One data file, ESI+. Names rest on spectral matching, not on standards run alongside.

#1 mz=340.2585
strong (>30%): 322.2484 [C18H32N3O2+] 340.2585 [precursor]
medium (5-30%): 128.9534 213.1955 [C12H25N2O+]
weak (<5%): 100.1119 144.9273 169.1327 251.0287 324.9873
Annotation: C18H34N3O3+; most likely C18H33N3O3 as [M+H]+. No structure assigned. Likely class: Lactams. Retention 243 s.
Candidates for C18H33N3O3 [M+H]+, with the chance of each: O=C1CCCCCNC(=O)CCCCC(=O)NCCCCCCN1 (in silico) 18%; O=C1CCCCCNC(=O)CCCCCNC(=O)CCCCCN1 16%; other 66%

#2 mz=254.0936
strong (>30%): 195.0567 [C11H12ClO+] 254.0938 [precursor]
medium (5-30%): 125.0151 [C7H6Cl+] 151.0307 [C9H8Cl+] 177.0463 [C11H10Cl+] 205.0411 [C12H10ClO+] 236.0833 [C13H15ClNO+]
weak (<5%): 152.0259 [C8H7ClN+] 163.0308 [C10H8Cl+] 223.0515 [C12H12ClO2+]
Annotation: C13H17ClNO2+; most likely C13H16ClNO2 as [M+H]+. No structure assigned. Likely class: Benzene and substituted derivatives. Retention 250 s.
Candidates for C13H16ClNO2 [M+H]+, with the chance of each: Cyclohexanone, 2-(2-chlorophenyl)-6-hydroxy-2-(methylamino), CNC1(c2ccccc2Cl)CCCC(O)C1=O 38%; CNC1(c2ccccc2Cl)CCC(O)CC1=O 11%; 4-Hydroxyketamine, CNC1(c2ccccc2Cl)CC(O)CCC1=O 6%; other 45%

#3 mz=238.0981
strong (>30%): 207.0569 [C12H12ClO+] 238.0991 [precursor]
medium (5-30%): 125.0151 [C7H6Cl+ chlorobenzyl] 179.0620 [C11H12Cl+] 220.0885 [C13H15ClN+]
weak (<5%): 152.0260 [C8H7ClN+] 163.0308 [C10H8Cl+] 189.0464 [C12H10Cl+]
Annotation: [M+H]+ of Ketamine (C13H16ClNO); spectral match. CNC1(c2ccccc2Cl)CCCCC1=O. Class: Benzenoids > Benzene and substituted derivatives. Retention 401 s.

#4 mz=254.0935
strong (>30%): 177.0462 [C11H10Cl+] 254.0938 [precursor]
medium (5-30%): 111.0440 [C6H7O2+] 205.0411 [C12H10ClO+] 223.0517 [C12H12ClO2+] 236.0833 [C13H15ClNO+]
weak (<5%): 163.0307 [C10H8Cl+] 179.0255 [C10H8ClO+] 195.0568 [C11H12ClO+] 218.0727 [C13H13ClN+]
Annotation: C13H17ClNO2+; most likely C13H16ClNO2 as [M+H]+. No structure assigned. Likely class: Benzene and substituted derivatives. Retention 317 s.
Candidates for C13H16ClNO2 [M+H]+, with the chance of each: Cyclohexanone, 2-(2-chlorophenyl)-6-hydroxy-2-(methylamino), CNC1(c2ccccc2Cl)CCCC(O)C1=O 24%; 4-Hydroxyketamine, CNC1(c2ccccc2Cl)CC(O)CCC1=O 17%; CNC1(c2ccccc2Cl)CCC(O)CC1=O 13%; other 46%

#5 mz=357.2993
strong (>30%): 115.0388 [C5H7O3+]
medium (5-30%): 228.8335 285.0093 287.0054 326.0410
Annotation: C21H41O4+; most likely C21H40O4 as [M+H]+. No structure assigned. Likely class: Fatty Acyls. Retention 10 s.

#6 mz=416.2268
strong (>30%): 202.1070 [C9H16NO4+] 416.2271 [precursor]
medium (5-30%): 123.1166 [C9H15+] 162.0757 [C6H12NO4+] 216.1226 [C10H18NO4+]
weak (<5%): 133.0857 145.0493 228.1224 [C11H18NO4+]
Annotation: C20H34NO8+; most likely C20H33NO8 as [M+H]+. No structure assigned. Retention 242 s.
Candidates for C20H33NO8 [M+H]+, with the chance of each: COC(=O)CCC(=O)OC1CC(C)(C)N(CCOC(=O)CCC(=O)O)C(C)(C)C1 (in silico) 21%; other 79%

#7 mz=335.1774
strong (>30%): 221.1103 [C12H17N2S+] 335.1784 [precursor]
medium (5-30%): 160.0788 [C7H14NOS+]
weak (<5%): 97.0647 [C6H9O+] 186.0943 [C9H16NOS+] 204.1047 [C9H18NO2S+] 222.1137 223.1051 317.1677 [C18H25N2OS+]
Annotation: Composition C18H27N2O2S+; not identified further. Retention 286 s.

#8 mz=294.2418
strong (>30%): 277.2156 [C18H29O2+] 294.2406 [precursor]
medium (5-30%): 121.1008 [C9H13+] 135.1166 [C10H15+] 156.1014 [C8H14NO2+] 161.1320 [C12H17+] 170.1171 [C9H16NO2+] 231.2102 [C17H27+] 241.1947 [C18H25+] 259.2050 [C18H27O+]
Annotation: Composition C18H32NO2+; not identified further. Retention 322 s.

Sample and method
Source: Mus musculus
Acquired on: LTQ Orbitrap Velos
Extract: MPLEx chloroform/methanol, lipid phase
Treatment: mock (PBS)
Method: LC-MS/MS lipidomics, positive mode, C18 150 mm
Strain: C57BL/6J
Time: 1 days
Material: brain cortex
Data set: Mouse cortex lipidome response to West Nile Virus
Tags: omics, lipidomics, WNV
